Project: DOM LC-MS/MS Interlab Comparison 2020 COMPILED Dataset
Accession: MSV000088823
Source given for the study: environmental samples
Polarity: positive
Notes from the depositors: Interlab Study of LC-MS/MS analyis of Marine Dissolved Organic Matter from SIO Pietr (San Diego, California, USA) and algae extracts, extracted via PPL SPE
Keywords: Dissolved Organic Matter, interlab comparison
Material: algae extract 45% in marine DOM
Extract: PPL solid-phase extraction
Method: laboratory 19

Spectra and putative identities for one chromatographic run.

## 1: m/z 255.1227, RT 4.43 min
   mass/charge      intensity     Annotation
       109.065           0.18       C7H9O+
       111.044           1.00      C6H7O2+
       121.101           0.20
       147.117           0.21      C11H15+
       149.096           0.19     C10H13O+
       167.107           0.44 C10H15O2+ loss of C3H4O3
       177.091           0.23 C11H13O2+ loss of C2H6O3
       191.107           0.27 C12H15O2+ loss of CH2O2 + H2O
       195.102           0.23 C11H15O3+ loss of C2H4O2
       202.078           0.20
       209.117           0.30 C12H17O3+ loss of CH2O2
       219.102           0.21 C13H15O3+ loss of 2 H2O
       237.112           0.30 C13H17O4+ loss of H2O
       255.122           0.23 C13H19O5+ precursor
ID: C13H19O5+; most likely C13H18O5 as [M+H]+. No structure assigned.
Candidates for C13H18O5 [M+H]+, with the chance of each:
- 0.13 CC(=O)C(CC(=O)O)C1=C(O)CC(C)(C)CC1=O
- 0.87 something else

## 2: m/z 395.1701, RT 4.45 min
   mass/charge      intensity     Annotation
        97.065           0.49       C6H9O+
       202.078           0.95
       285.112           0.45    C17H17O4+
       289.107           0.36    C16H17O5+
       303.123           0.43 C17H19O5+ loss of C3H8O3
       313.143           0.55 C19H21O4+ loss of CH6O4
       331.118           0.63 C18H19O6+ loss of C2H8O2
       331.154           0.61 C19H23O5+ loss of CH2O2 + H2O
       349.128           0.58 C18H21O7+ loss of C2H6O
       359.113           0.44
       359.149           0.58 C20H23O6+ loss of 2 H2O
       377.123           0.58
       377.159           0.77 C20H25O7+ loss of H2O
       395.169           1.00 C20H27O8+ precursor
ID: C20H27O8+; most likely C20H26O8 as [M+H]+. No structure assigned.

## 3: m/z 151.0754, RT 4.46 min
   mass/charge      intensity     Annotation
        43.018           0.14       C2H3O+
        45.033           0.08       C2H5O+
        55.018           0.04 C3H3O+ loss of C6H8O
        79.054           0.07 C6H7+ loss of C3H4O2
        81.070           0.12 C6H9+ loss of C3H2O2
        91.054           0.03 C7H7+ loss of C2H4O2
        93.070           0.05 C7H9+ loss of C2H2O2
        95.049           0.31 C6H7O+ loss of C3H4O
        95.085           0.11 C7H11+ loss of C2O2
       105.070           0.17 C8H9+ loss of CH2O2
       109.065           0.31 C7H9O+ loss of C2H2O
       123.080           0.49
       133.065           0.12 C9H9O+ loss of H2O
       151.075           1.00 C9H11O2+ precursor
ID: Composition C9H11O2+; not identified further.

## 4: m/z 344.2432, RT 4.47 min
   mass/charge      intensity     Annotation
        62.060           0.05      C2H8NO+
        81.070           0.04
       101.023           0.05      C4H5O3+
       102.091           1.00     C5H12NO+
       119.034           0.02
       123.117           0.18
       128.107           0.04
       184.170           0.02
       202.078           0.06
       344.243           0.51 C18H34NO5+ precursor
ID: C18H34NO5+; most likely C18H33NO5 as [M+H]+. No structure assigned. Likely class: Fatty Acyls.
Candidates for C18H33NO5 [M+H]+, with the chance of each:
- 0.07 CCCOC(=O)CCC(=O)OC1CC(C)(C)N(CCO)C(C)(C)C1 (in silico)
- 0.04 CC(C)OC(=O)CCC(=O)OC1CC(C)(C)N(CCO)C(C)(C)C1 (in silico)
- 0.89 something else

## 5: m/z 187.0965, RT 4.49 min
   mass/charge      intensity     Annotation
        81.070           0.21        C6H9+
        99.080           0.04
       109.065           0.54 C7H9O+ loss of C2H6O3
       111.044           0.07 C6H7O2+ loss of C3H8O2
       127.075           0.16 C7H11O2+ loss of C2H4O2
       131.085           0.08
       137.060           1.00 C8H9O2+ loss of CH6O2
       141.091           0.15 C8H13O2+ loss of CH2O2
       145.101           0.07
       155.070           0.12 C8H11O3+ loss of CH4O
       159.080           0.12
       159.117           0.11
       169.086           0.08 C9H13O3+ loss of H2O
       187.096           0.08 C9H15O4+ precursor
ID: Composition C9H15O4+; not identified further.

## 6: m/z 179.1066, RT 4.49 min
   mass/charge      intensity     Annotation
        43.018           0.12       C2H3O+
        81.033           0.11 C5H5O+ loss of C6H10O
        91.054           0.09 C7H7+ loss of C4H8O2
        93.070           0.11 C7H9+ loss of C4H6O2
        95.049           0.23 C6H7O+ loss of C5H8O
       105.070           0.12 C8H9+ loss of C3H6O2
       107.085           0.10 C8H11+ loss of C3H4O2
       119.085           0.19 C9H11+ loss of C2H4O2
       133.101           0.30 C10H13+ loss of CH2O2
       135.080           0.13 C9H11O+ loss of C2H4O
       137.096           0.39
       151.112           0.20 C10H15O+ loss of CO
       161.096           0.18 C11H13O+ loss of H2O
       179.107           1.00 C11H15O2+ precursor
ID: Composition C11H15O2+; not identified further. Possibly formed in the source.

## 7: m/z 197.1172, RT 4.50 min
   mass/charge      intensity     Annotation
        93.070           0.16        C7H9+
        95.049           0.15       C6H7O+
        99.044           0.27 C5H7O2+ loss of C6H10O
       107.085           0.32 C8H11+ loss of C3H6O3
       119.085           0.12 C9H11+ loss of C2H6O3
       123.080           0.13
       133.101           0.39 C10H13+ loss of CH2O2 + H2O
       135.117           0.26 C10H15+ loss of CH2O3
       137.060           0.13 C8H9O2+ loss of C3H8O
       137.096           0.22
       151.112           0.33 C10H15O+ loss of CH2O2
       161.096           0.21 C11H13O+ loss of 2 H2O
       179.107           1.00 C11H15O2+ loss of H2O
       197.117           0.95 C11H17O3+ precursor
ID: C11H16O3, [M+H]+: Loliolide or an isomer (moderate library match). CC1(C)CC(O)CC2(C)OC(=O)C=C12

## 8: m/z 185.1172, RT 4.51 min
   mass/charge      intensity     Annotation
        43.018           0.04
        81.070           0.04        C6H9+
        93.070           0.05 C7H9+ loss of C3H8O3
        97.065           0.04 C6H9O+ loss of C4H8O2
       107.085           0.32 C8H11+ loss of C2H6O3
       109.065           0.18 C7H9O+ loss of C3H8O2
       121.101           0.28
       125.060           0.04 C7H9O2+ loss of C3H8O
       125.096           0.08 C8H13O+ loss of C2H4O2
       131.085           0.09 C10H11+ loss of 3 H2O
       139.112           0.15 C9H15O+ loss of CH2O2
       149.096           0.27 C10H13O+ loss of 2 H2O
       167.107           1.00 C10H15O2+ loss of H2O
       185.117           0.05 C10H17O3+ precursor
ID: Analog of Loliolide (CC1(C)CC(O)CC2(C)OC(=O)C=C12); mass difference -12.0000, -C. Ion C10H17O3+, neutral C10H16O3. The scaffold is a hypothesis.

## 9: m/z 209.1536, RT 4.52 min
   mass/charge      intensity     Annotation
        71.049           0.47       C4H7O+
        93.070           0.23        C7H9+
        99.044           0.41      C5H7O2+
       107.086           0.30       C8H11+
       121.101           0.27
       123.080           1.00
       133.101           0.36 C10H13+ loss of C3H8O2
       135.080           0.24 C9H11O+ loss of C4H10O
       149.096           0.26 C10H13O+ loss of C3H8O
       149.133           0.25 C11H17+ loss of C2H4O2
       151.112           0.96 C10H15O+ loss of C3H6O
       191.143           0.30 C13H19O+ loss of H2O
       202.078           0.26
       209.154           0.70 C13H21O2+ precursor
ID: Composition C13H21O2+; not identified further.

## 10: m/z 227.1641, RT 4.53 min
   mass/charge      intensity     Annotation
        71.049           0.31       C4H7O+
        99.044           0.22      C5H7O2+
        99.080           0.22      C6H11O+
       107.085           0.20       C8H11+
       109.065           0.20       C7H9O+
       109.101           0.66       C8H13+
       121.101           0.47
       123.080           1.00
       125.096           0.43      C8H13O+
       127.112           0.33      C8H15O+
       133.101           0.21 C10H13+ loss of C3H10O3
       151.112           0.75 C10H15O+ loss of C3H8O2
       191.143           0.31 C13H19O+ loss of 2 H2O
       209.154           0.68 C13H21O2+ loss of H2O
ID: C13H23O3+; most likely C13H22O3 as [M+H]+. No structure assigned.
Candidates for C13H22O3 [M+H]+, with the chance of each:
- 0.19 6,6-dimethyl-2,5,10-undecanetrione, CC(=O)CCCC(C)(C)C(=O)CCC(C)=O
- 0.81 something else

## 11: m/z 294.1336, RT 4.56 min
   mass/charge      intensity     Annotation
        85.028           0.10      C4H5O2+
       145.050           0.65      C6H9O4+
       150.091           0.29     C9H12NO+
       150.128           0.44     C10H16N+
       202.078           0.15
       206.118           0.08 C12H16NO2+ loss of C3H4O3
       234.112           0.09 C13H16NO3+ loss of C2H4O2
       248.128           0.13 C14H18NO3+ loss of CH2O2
       258.112           0.27 C15H16NO3+ loss of 2 H2O
       262.107           0.08 C14H16NO4+ loss of CH4O
       276.123           0.69 C15H18NO4+ loss of H2O
       276.159           0.08
       276.196           0.21
       294.134           1.00 C15H20NO5+ precursor
ID: Composition C15H20NO5+; not identified further.

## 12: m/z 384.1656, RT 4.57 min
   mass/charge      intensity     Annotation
        89.060           0.73      C4H9O2+
       120.081           0.51
       202.078           0.48
       275.128           0.28    C16H19O4+
       285.149           0.36
       303.123           0.60 C17H19O5+ loss of CH7NO3
       303.159           0.31
       321.133           0.63 C17H21O6+ loss of CH5NO2
       331.118           0.45 C18H19O6+ loss of 2 H2O + NH3
       331.154           0.32
       349.128           1.00 C18H21O7+ loss of H2O + NH3
       349.165           0.37
       367.139           0.72 C18H23O8+ loss of NH3
       384.166           0.33 C18H26NO8+ precursor
ID: Composition C18H26NO8+; not identified further.

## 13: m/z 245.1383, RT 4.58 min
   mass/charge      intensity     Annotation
        55.054           0.16        C4H7+
        57.034           0.15       C3H5O+
        67.054           0.13        C5H7+
        83.086           0.27       C6H11+
        97.101           0.87       C7H13+
       107.085           0.20       C8H11+
       125.096           1.00      C8H13O+
       135.080           0.09      C9H11O+
       153.091           0.09 C9H13O2+ loss of C3H8O3
       171.102           0.25 C9H15O3+ loss of C3H6O2
       189.112           0.65 C9H17O4+ loss of C3H4O
       202.078           0.26
       227.128           0.19
       245.138           0.78 C12H21O5+ precursor
ID: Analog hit: Diethyl 2-methyl-3-oxosuccinate | CCOC(=O)C(=O)C(C)C(=O)OCC | [M+H]+ | delta +42.0470 | +C3H6. Ion C12H21O5+, neutral C12H20O5. The link is tentative.

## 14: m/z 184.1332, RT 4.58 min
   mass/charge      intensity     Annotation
        69.070           0.21        C5H9+
        81.070           0.21        C6H9+
        95.086           0.21 C7H11+ loss of C3H7NO2
        97.101           0.21 C7H13+ loss of C3H5NO2
       114.063           0.21
       121.101           0.56
       124.084           0.31
       138.099           0.24
       138.128           0.25 C9H16N+ loss of CH2O2
       139.112           0.38 C9H15O+ loss of CH3NO
       156.110           0.36
       166.086           0.21
       167.107           0.21 C10H15O2+ loss of NH3
       184.133           1.00 C10H18NO2+ precursor
ID: Composition C10H18NO2+; not identified further.

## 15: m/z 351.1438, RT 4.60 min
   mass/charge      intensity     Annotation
       202.078           0.40
       227.107           0.23    C15H15O2+
       241.122           0.24    C16H17O2+
       245.117           0.25    C15H17O3+
       259.133           0.33 C16H19O3+ loss of C2H4O4
       269.117           0.21 C17H17O3+ loss of CH6O4
       273.112           0.21 C16H17O4+ loss of C2H6O3
       287.128           0.50 C17H19O4+ loss of CH2O2 + H2O
       291.123           0.22 C16H19O5+ loss of C2H4O2
       305.139           0.40 C17H21O5+ loss of CH2O2
       315.123           0.27 C18H19O5+ loss of 2 H2O
       319.893           0.45
       333.134           0.53 C18H21O6+ loss of H2O
       351.143           1.00 C18H23O7+ precursor
ID: C18H23O7+; most likely C18H22O7 as [M+H]+. No structure assigned.

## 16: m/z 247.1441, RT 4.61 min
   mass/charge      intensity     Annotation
       159.117           0.04 C12H15+ loss of C2H4N2O2
       174.091           0.11 C11H12NO+ loss of C3H7NO
       174.128           0.09 C12H16N+ loss of C2H3NO2
       176.107           0.05 C11H14NO+ loss of C3H5NO
       187.112           0.05 C13H15O+ loss of CH4N2O
       188.107           0.04 C12H14NO+ loss of C2H5NO
       202.078           0.16
       202.123           1.00 C13H16NO+ loss of CH3NO
       204.138           0.04 C13H18NO+ loss of HNCO
       212.107           0.09 C14H14NO+ loss of H2O + NH3
       218.105           0.05
       229.133           0.05 C14H17N2O+ loss of H2O
       230.117           0.34 C14H16NO2+ loss of NH3
       247.144           0.87 C14H19N2O2+ precursor
ID: Composition C14H19N2O2+; not identified further.

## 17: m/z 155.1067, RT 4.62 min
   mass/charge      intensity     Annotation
        43.018           0.54       C2H3O+
        67.054           0.23 C5H7+ loss of C4H8O2
        71.049           0.14 C4H7O+ loss of C5H8O
        81.070           0.18 C6H9+ loss of C3H6O2
        95.049           0.27 C6H7O+ loss of C3H8O
        95.085           0.57 C7H11+ loss of C2H4O2
        97.065           0.45 C6H9O+ loss of C3H6O
       109.065           0.32 C7H9O+ loss of C2H6O
       109.101           0.45 C8H13+ loss of CH2O2
       113.096           1.00 C7H13O+ loss of C2H2O
       113.964           0.40
       131.974           0.16
       137.096           0.28
       155.107           0.58 C9H15O2+ precursor
ID: C9H15O2+; most likely C9H14O2 as [M+H]+. No structure assigned.

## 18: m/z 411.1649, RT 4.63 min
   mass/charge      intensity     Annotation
       202.078           1.00
       273.112           0.35    C16H17O4+
       287.128           0.44    C17H19O4+
       301.144           0.34    C18H21O4+
       315.123           0.41 C18H19O5+ loss of C2H8O4
       319.118           0.32 C17H19O6+ loss of C3H8O3
       329.138           0.50 C19H21O5+ loss of CH6O4
       333.133           0.42 C18H21O6+ loss of C2H6O3
       347.149           0.70 C19H23O6+ loss of CH2O2 + H2O
       357.134           0.36 C20H21O6+ loss of 3 H2O
       365.160           0.37 C19H25O7+ loss of CH2O2
       375.144           0.62 C20H23O7+ loss of 2 H2O
       393.154           0.65 C20H25O8+ loss of H2O
       411.163           0.98 C20H27O9+ precursor
ID: C20H27O9+; most likely C20H26O9 as [M+H]+. No structure assigned.

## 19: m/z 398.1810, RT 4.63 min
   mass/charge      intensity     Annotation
       187.096           1.00     C9H15O4+
       202.078           0.43
       271.133           0.23    C17H19O3+
       289.143           0.25    C17H21O4+
       299.128           0.27 C18H19O4+ loss of CH9NO4
       317.139           0.54 C18H21O5+ loss of CH7NO3
       335.113           0.21 C17H19O7+ loss of C2H9NO
       335.149           0.51 C18H23O6+ loss of CH5NO2
       345.133           0.47 C19H21O6+ loss of 2 H2O + NH3
       363.108           0.26
       363.144           0.93 C19H23O7+ loss of H2O + NH3
       381.119           0.21
       381.155           0.62 C19H25O8+ loss of NH3
       398.184           0.25 C19H28NO8+ precursor
ID: Composition C19H28NO8+; not identified further.

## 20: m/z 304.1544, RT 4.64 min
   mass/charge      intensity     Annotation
        82.065           0.09       C5H8N+
       105.033           0.06       C7H5O+
       108.081           0.02      C7H10N+
       119.049           0.02       C8H7O+
       150.091           0.06     C9H12NO+
       182.118           1.00   C10H16NO2+
       202.078           0.07
       258.113           0.07
       263.039           0.03
       286.107           0.03
       286.180           0.05
       304.154           0.81 C17H22NO4+ precursor
ID: Formula C17H21NO4, ion [M+H]+. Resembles Cocaine (COC(=O)C1C(OC(=O)c2ccccc2)CC2CCC1N2C) but not peak for peak; possibly an isomer.
